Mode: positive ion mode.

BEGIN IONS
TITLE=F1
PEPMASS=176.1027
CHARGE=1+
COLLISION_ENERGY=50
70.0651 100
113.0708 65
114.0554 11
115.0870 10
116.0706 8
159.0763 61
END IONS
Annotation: Citrulline, C6H13N3O3, [M+H]+, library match (level 2). SMILES NC(=O)NCCCC(N)C(=O)O. Class: Organic acids and derivatives > Carboxylic acids and derivatives. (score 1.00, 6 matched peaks). Retention 10.8 min.
Fragment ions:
  m/z 70.0651 C4H8N+
  m/z 113.0708 C5H9N2O+ loss of CH5NO2
  m/z 114.0554 C5H8NO2+ loss of CH6N2O
  m/z 115.0870 C5H11N2O+ loss of CH3NO2
  m/z 116.0706 C5H10NO2+ (*CCCC(N)C(=O)O)
  m/z 159.0763 C6H11N2O3+ loss of NH3

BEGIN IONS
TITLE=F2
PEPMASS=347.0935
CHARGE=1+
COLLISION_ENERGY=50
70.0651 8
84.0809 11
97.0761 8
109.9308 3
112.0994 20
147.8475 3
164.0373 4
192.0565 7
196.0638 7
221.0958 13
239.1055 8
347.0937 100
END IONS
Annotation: Likely formula C10H22N2O7S2 ([M+H]+, ion C10H23N2O7S2+). Class: Diazinanes. Retention 11.3 min.
Fragment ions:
  m/z 70.0651 C4H8N+
  m/z 84.0809 C5H10N+
  m/z 97.0761 C5H9N2+
  m/z 164.0373 C5H10NO3S+
  m/z 196.0638 C6H14NO4S+
  m/z 221.0958 C8H17N2O3S+
  m/z 239.1055 C8H19N2O4S+
  m/z 347.0937 C10H23N2O7S2+ precursor
Ranked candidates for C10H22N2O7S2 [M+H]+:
  O=S(=O)(O)CCOCCN1CCN(CCS(=O)(=O)O)CC1 (in silico): 0.21
  O=S(=O)(O)CCOS(=O)(=O)CCN1CCN(CCO)CC1: 0.05
  none of these: 0.74

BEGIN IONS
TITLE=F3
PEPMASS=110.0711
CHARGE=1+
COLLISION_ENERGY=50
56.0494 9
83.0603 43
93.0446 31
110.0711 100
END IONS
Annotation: Ion formula C5H8N3+; adduct and structure open. May be an in-source fragment. Retention 12.1 min.
Fragment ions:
  m/z 56.0494 C3H6N+ loss of C2H2N2
  m/z 83.0603 C4H7N2+ loss of HCN
  m/z 93.0446 C5H5N2+ loss of NH3
  m/z 110.0711 C5H8N3+ precursor

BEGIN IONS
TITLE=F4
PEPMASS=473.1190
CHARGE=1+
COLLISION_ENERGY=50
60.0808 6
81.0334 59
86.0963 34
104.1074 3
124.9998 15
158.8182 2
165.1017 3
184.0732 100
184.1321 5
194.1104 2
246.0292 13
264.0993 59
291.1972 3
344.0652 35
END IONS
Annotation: Likely formula C14H26N4O10P2 ([M+H]+, ion C14H27N4O10P2+). Class: Organooxygen compounds. Retention 13.0 min.
Fragment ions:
  m/z 60.0808 C3H10N+
  m/z 81.0334 C5H5O+
  m/z 86.0963 C5H12N+
  m/z 124.9998 C2H6O4P+
  m/z 184.0732 C5H15NO4P+
  m/z 264.0993 C10H19NO5P+
  m/z 344.0652 C10H20NO8P2+
Ranked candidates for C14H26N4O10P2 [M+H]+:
  C[N+](C)(C)CCOP(=O)(O)OP(=O)([O-])OCC1OC(n2ccc(N)nc2=O)CC1O: 0.31
  none of these: 0.69

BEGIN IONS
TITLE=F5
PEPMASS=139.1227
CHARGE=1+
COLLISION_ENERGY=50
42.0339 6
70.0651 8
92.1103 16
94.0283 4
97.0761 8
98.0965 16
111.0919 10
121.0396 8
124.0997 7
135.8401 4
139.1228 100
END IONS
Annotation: Ion formula C8H15N2+; adduct and structure open. Retention 12.1 min.
Fragment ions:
  m/z 42.0339 C2H4N+ loss of C6H11N
  m/z 70.0651 C4H8N+ loss of C4H7N
  m/z 97.0761 C5H9N2+ loss of C3H6
  m/z 98.0965 C6H12N+ loss of C2H3N
  m/z 111.0919 C6H11N2+ loss of C2H4
  m/z 139.1228 C8H15N2+ precursor

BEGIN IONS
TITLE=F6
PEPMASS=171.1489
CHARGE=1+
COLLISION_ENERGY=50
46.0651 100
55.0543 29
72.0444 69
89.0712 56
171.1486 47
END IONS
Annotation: Likely formula C9H18N2O ([M+H]+, ion C9H19N2O+). Class: Organic carbonic acids and derivatives. Retention 11.0 min.
Fragment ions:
  m/z 46.0651 C2H8N+
  m/z 55.0543 C4H7+
  m/z 72.0444 C3H6NO+ loss of C6H13N
  m/z 89.0712 C3H9N2O+ loss of C6H10
  m/z 171.1486 C9H19N2O+ precursor
Ranked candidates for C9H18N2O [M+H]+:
  3-Cyclohexyl-1,1-dimethylurea, CN(C)C(=O)NC1CCCCC1: 0.31
  none of these: 0.69

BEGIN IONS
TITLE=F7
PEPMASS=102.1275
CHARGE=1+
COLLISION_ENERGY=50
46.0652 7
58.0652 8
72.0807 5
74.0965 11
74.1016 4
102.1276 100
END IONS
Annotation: Ion formula C6H16N+; adduct and structure open. Class: Organonitrogen compounds. Retention 12.1 min.
Fragment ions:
  m/z 46.0652 C2H8N+ loss of C4H8
  m/z 58.0652 C3H8N+ loss of C3H8
  m/z 72.0807 C4H10N+ loss of C2H6
  m/z 74.0965 C4H12N+ loss of C2H4
  m/z 102.1276 C6H16N+ precursor

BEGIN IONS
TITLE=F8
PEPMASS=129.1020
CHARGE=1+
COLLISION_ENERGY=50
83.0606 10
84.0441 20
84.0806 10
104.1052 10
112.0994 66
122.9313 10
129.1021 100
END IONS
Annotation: Ion formula C6H13N2O+; adduct and structure open. May be an in-source fragment. Retention 11.0 min.
Fragment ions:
  m/z 83.0606 C4H7N2+ loss of C2H6O
  m/z 84.0441 C4H6NO+ loss of C2H7N
  m/z 84.0806 C5H10N+ loss of CH3NO
  m/z 129.1021 C6H13N2O+ precursor

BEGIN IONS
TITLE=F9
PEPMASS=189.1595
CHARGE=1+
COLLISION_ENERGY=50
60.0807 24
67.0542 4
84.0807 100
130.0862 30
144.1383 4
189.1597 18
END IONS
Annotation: Neutral formula C9H20N2O2 ([M+H]+); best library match Nepsilon,nepsilon,nepsilon-trimethyllysine, SMILES C[N+](C)(C)CCCCC(N)C(=O)[O-]. No standard was run, so an isomer is possible. Belongs to Carboxylic acids and derivatives. Retention 12.1 min.
Fragment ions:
  m/z 60.0807 C3H10N+ protonated trimethylamine
  m/z 67.0542 C5H7+
  m/z 84.0807 C5H10N+
  m/z 130.0862 C6H12NO2+ loss of C3H9N
  m/z 144.1383 C8H18NO+ loss of CH3NO
  m/z 189.1597 C9H21N2O2+ precursor

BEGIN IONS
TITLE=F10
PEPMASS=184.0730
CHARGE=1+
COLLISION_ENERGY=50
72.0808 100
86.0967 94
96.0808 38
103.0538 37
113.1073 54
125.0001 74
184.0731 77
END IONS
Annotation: Ion formula C5H15NO4P+; adduct and structure open. Class: Organic phosphoric acids and derivatives. Retention 13.0 min.
Fragment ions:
  m/z 72.0808 C4H10N+
  m/z 86.0967 C5H12N+ loss of H3PO4
  m/z 125.0001 C2H6O4P+ loss of C3H9N
  m/z 184.0731 C5H15NO4P+ precursor

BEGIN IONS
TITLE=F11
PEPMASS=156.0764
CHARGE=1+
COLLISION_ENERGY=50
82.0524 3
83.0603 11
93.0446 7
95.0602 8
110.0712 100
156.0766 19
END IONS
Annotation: [M+H]+, C6H9N3O2, NC(Cc1cnc[nH]1)C(=O)O, histidine [level 2] Regioisomers cannot be ruled out by MS2. Belongs to Carboxylic acids and derivatives. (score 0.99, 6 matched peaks). Retention 12.1 min.
Fragment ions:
  m/z 83.0603 C4H7N2+ (*Cc1cnc[nH]1)
  m/z 93.0446 C5H5N2+ loss of CH5NO2
  m/z 95.0602 C5H7N2+ loss of CH3NO2
  m/z 110.0712 C5H8N3+ histidine immonium
  m/z 156.0766 C6H10N3O2+ precursor

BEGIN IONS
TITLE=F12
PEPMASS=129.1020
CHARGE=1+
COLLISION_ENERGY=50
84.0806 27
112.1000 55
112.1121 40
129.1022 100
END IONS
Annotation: Ion formula C6H13N2O+; adduct and structure open. Retention 12.1 min.
Fragment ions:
  m/z 84.0806 C5H10N+ loss of CH3NO
  m/z 129.1022 C6H13N2O+ precursor
Ranked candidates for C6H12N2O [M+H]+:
  1-oxido-4-aza-1-azoniabicyclo[2.2.2]octane, [O-][N+]12CCN(CC1)CC2: 0.22
  6-hydroxy-1,6-diazabicyclo[3.2.1]octane, ON1CN2CCCC1C2: 0.04
  none of these: 0.74

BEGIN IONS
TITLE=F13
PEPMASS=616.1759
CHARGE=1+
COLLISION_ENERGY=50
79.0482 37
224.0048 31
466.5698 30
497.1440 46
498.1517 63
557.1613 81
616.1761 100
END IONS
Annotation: Unknown. Retention 11.4 min.

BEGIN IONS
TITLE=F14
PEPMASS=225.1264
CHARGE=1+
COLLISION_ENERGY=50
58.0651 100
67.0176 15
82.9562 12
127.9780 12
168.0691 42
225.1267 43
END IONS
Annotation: Ion formula C8H21N2O3S+; adduct and structure open. Retention 11.0 min.
Fragment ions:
  m/z 58.0651 C3H8N+
  m/z 67.0176 C4H3O+
  m/z 168.0691 C5H14NO3S+ loss of C3H7N
  m/z 225.1267 C8H21N2O3S+ precursor

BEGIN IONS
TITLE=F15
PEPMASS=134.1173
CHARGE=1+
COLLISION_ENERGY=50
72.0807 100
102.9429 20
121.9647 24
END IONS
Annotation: Likely formula C6H15NO2 ([M+H]+, ion C6H16NO2+). Retention 11.3 min.
Fragment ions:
  m/z 72.0807 C4H10N+ loss of C2H6O2

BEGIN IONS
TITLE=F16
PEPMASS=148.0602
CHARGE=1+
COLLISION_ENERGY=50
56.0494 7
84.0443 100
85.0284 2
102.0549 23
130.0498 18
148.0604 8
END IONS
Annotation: C5H9NO4, seen as [M+H]+. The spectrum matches glutamic acid, NC(CCC(=O)O)C(=O)O (MSI level 2). No standard was run, so an isomer is possible. (Organic acids and derivatives > Carboxylic acids and derivatives). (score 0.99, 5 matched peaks). Retention 11.0 min.
Fragment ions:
  m/z 56.0494 C3H6N+ loss of C2H4O4
  m/z 84.0443 C4H6NO+ loss of CH2O2 + H2O
  m/z 85.0284 C4H5O2+ loss of CH5NO2
  m/z 102.0549 C4H8NO2+ loss of CH2O2
  m/z 130.0498 C5H8NO3+ loss of H2O
  m/z 148.0604 C5H10NO4+ precursor

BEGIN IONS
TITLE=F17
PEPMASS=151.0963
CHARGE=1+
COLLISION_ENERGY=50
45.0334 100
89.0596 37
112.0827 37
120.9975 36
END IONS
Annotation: Likely formula C6H14O4 ([M+H]+, ion C6H15O4+). Class: Organooxygen compounds. Retention 10.9 min.
Fragment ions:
  m/z 45.0334 C2H5O+
  m/z 89.0596 C4H9O2+ loss of C2H6O2
Ranked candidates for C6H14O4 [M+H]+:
  Triethylene glycol, OCCOCCOCCO: 0.48
  none of these: 0.52

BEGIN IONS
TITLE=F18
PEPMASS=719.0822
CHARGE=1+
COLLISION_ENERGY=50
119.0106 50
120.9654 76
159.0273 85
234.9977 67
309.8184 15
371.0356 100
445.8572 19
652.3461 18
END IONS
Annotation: Ion formula C20H26N8NaO16P2+; adduct and structure open. Class: Purine nucleotides. Retention 11.9 min.
Fragment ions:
  m/z 119.0106 C5H4NaO2+
  m/z 159.0273 C5H4N4NaO+

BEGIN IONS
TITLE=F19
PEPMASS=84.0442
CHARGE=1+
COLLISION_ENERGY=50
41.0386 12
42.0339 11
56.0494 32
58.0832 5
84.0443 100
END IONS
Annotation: Ion formula C4H6NO+; adduct and structure open. May be an in-source fragment. Retention 11.0 min.
Fragment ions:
  m/z 41.0386 C3H5+ loss of HNCO
  m/z 42.0339 C2H4N+ loss of C2H2O
  m/z 56.0494 C3H6N+ loss of CO
  m/z 84.0443 C4H6NO+ precursor

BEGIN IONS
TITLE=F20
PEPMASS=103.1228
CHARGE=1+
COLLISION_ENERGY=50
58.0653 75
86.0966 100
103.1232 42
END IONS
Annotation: Likely formula C5H14N2 ([M+H]+, ion C5H15N2+). Class: Organonitrogen compounds. Retention 11.0 min.
Fragment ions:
  m/z 58.0653 C3H8N+ loss of C2H7N
  m/z 86.0966 C5H12N+ loss of NH3
  m/z 103.1232 C5H15N2+ precursor
Ranked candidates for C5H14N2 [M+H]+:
  Dimethylaminopropylamine, CN(C)CCCN: 0.33
  N'-ethylpropane-1,3-diamine, CCNCCCN: 0.04
  none of these: 0.63

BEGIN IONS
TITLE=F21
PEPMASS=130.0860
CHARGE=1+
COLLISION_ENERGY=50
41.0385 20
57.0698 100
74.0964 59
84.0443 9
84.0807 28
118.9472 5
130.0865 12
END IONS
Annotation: Likely formula C6H11NO2 ([M+H]+, ion C6H12NO2+). Retention 11.3 min.
Fragment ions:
  m/z 41.0385 C3H5+ loss of C3H7NO2
  m/z 57.0698 C4H9+ loss of C2H3NO2
  m/z 74.0964 C4H12N+ loss of C2O2
  m/z 84.0443 C4H6NO+ loss of C2H6O
  m/z 84.0807 C5H10N+ loss of CH2O2
  m/z 130.0865 C6H12NO2+ precursor
Ranked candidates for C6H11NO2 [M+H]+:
  Pipecolic acid, O=C(O)C1CCCCN1: 0.37
  N-(2-methylpropyl)-2-oxoacetamide, CC(C)CNC(=O)C=O: 0.04
  none of these: 0.59

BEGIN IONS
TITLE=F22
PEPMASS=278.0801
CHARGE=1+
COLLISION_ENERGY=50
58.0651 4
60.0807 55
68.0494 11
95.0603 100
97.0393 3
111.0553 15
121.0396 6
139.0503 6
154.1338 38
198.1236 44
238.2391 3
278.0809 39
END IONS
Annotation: Likely formula C9H16N3O5S ([M]+, ion C9H16N3O5S+). Class: Carboxylic acids and derivatives. Retention 12.4 min.
Fragment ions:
  m/z 60.0807 C3H10N+
  m/z 68.0494 C4H6N+
  m/z 95.0603 C5H7N2+
  m/z 111.0553 C5H7N2O+
  m/z 121.0396 C6H5N2O+
  m/z 139.0503 C6H7N2O2+
  m/z 154.1338 C8H16N3+
  m/z 198.1236 C9H16N3O2+ loss of SO3
  m/z 278.0809 C9H16N3O5S+ precursor
Ranked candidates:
  C[N+](C)(C)C(Cc1cnc(S(=O)(=O)O)[nH]1)C(=O)[O-] as [M]+: 0.15
  C[N+](C)(C)C(Cc1cn(S(=O)(=O)O)cn1)C(=O)O as [M]+ (in silico): 0.09
  none of these: 0.76

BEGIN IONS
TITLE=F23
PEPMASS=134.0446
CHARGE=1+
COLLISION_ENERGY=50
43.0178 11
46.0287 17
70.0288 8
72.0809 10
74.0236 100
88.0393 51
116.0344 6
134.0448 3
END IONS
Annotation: Putatively Aspartic acid (C4H7NO4, [M+H]+): NC(CC(=O)O)C(=O)O. Compound class: Carboxylic acids and derivatives. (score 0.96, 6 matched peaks). Retention 11.9 min.
Fragment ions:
  m/z 43.0178 C2H3O+ loss of C2H5NO3
  m/z 46.0287 CH4NO+ loss of C3H4O3
  m/z 70.0288 C3H4NO+ loss of CH2O2 + H2O
  m/z 74.0236 C2H4NO2+ loss of C2H4O2
  m/z 88.0393 C3H6NO2+ loss of CH2O2
  m/z 116.0344 C4H6NO3+ loss of H2O
  m/z 134.0448 C4H8NO4+ precursor

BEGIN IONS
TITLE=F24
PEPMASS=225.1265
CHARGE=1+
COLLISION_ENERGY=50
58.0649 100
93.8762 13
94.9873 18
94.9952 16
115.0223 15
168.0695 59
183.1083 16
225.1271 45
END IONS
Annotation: Ion formula C8H21N2O3S+; adduct and structure open. Retention 12.4 min.
Fragment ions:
  m/z 58.0649 C3H8N+
  m/z 94.9952 C5H3S+
  m/z 168.0695 C5H14NO3S+ loss of C3H7N
  m/z 225.1271 C8H21N2O3S+ precursor

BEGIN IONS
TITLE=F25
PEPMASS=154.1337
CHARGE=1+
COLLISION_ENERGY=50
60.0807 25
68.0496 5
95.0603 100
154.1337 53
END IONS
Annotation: Ion formula C8H16N3+; adduct and structure open. May be an in-source fragment. Retention 10.9 min.
Fragment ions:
  m/z 60.0807 C3H10N+ loss of C5H6N2
  m/z 68.0496 C4H6N+ loss of C4H10N2
  m/z 95.0603 C5H7N2+ loss of C3H9N
  m/z 154.1337 C8H16N3+ precursor

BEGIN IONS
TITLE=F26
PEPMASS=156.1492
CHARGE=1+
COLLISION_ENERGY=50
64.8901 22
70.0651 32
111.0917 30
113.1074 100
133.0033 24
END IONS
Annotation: Likely formula C8H17N3 ([M+H]+, ion C8H18N3+). Retention 10.3 min.
Fragment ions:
  m/z 70.0651 C4H8N+ loss of C4H10N2
  m/z 111.0917 C6H11N2+ loss of C2H7N
  m/z 113.1074 C6H13N2+ loss of C2H5N
Ranked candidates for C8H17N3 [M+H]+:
  1-[2-(aziridin-1-yl)ethyl]piperazine, C1CN(CCN2CC2)CCN1: 0.07
  1-Ethyl-3-(3-dimethylaminopropyl)carbodiimide, CCN=C=NCCCN(C)C: 0.04
  none of these: 0.89

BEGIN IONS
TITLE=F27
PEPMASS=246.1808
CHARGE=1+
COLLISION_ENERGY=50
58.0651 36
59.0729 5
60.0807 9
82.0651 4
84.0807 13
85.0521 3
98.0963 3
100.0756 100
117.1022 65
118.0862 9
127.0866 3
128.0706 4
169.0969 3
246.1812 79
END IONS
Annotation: Likely formula C11H24N3O3 ([M]+, ion C11H24N3O3+). Class: Carboxylic acids and derivatives. Retention 12.5 min.
Fragment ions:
  m/z 58.0651 C3H8N+
  m/z 60.0807 C3H10N+
  m/z 82.0651 C5H8N+
  m/z 84.0807 C5H10N+
  m/z 100.0756 C5H10NO+
  m/z 117.1022 C5H13N2O+
  m/z 118.0862 C5H12NO2+
  m/z 246.1812 C11H24N3O3+ precursor
Ranked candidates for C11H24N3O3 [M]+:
  C[N+](C)(C)CC(=O)NCCCCC(N)C(=O)O: 0.22
  C[N+](C)(C)CC(=O)NC(CCCCN)C(=O)O (in silico): 0.12
  none of these: 0.66

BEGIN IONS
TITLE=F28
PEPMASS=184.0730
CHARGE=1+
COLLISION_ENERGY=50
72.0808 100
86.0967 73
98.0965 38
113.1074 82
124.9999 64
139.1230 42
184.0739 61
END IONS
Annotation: Ion formula C5H15NO4P+; adduct and structure open. Class: Organonitrogen compounds. Retention 11.9 min.
Fragment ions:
  m/z 72.0808 C4H10N+
  m/z 86.0967 C5H12N+ loss of H3PO4
  m/z 124.9999 C2H6O4P+ loss of C3H9N
  m/z 184.0739 C5H15NO4P+ precursor
Ranked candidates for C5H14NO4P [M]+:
  Phosphocholine, C[N+](C)(C)CCOP(=O)([O-])O: 0.47
  none of these: 0.53

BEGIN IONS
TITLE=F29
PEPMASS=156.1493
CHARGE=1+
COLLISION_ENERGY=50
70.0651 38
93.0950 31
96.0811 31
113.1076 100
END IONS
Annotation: Likely formula C8H17N3 ([M+H]+, ion C8H18N3+). Retention 10.8 min.
Fragment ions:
  m/z 70.0651 C4H8N+ loss of C4H10N2
  m/z 96.0811 C6H10N+ loss of C2H8N2
  m/z 113.1076 C6H13N2+ loss of C2H5N
Ranked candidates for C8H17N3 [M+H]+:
  1-[2-(aziridin-1-yl)ethyl]piperazine, C1CN(CCN2CC2)CCN1: 0.15
  none of these: 0.85

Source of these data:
Organism or sample type: Homo sapiens (uninfected)
Instrument: Thermo Orbitrap Exploris 240
Material: red blood cells
Health: uninfected
Time: 12 h
Treatment: vehicle (DMSO)
Sample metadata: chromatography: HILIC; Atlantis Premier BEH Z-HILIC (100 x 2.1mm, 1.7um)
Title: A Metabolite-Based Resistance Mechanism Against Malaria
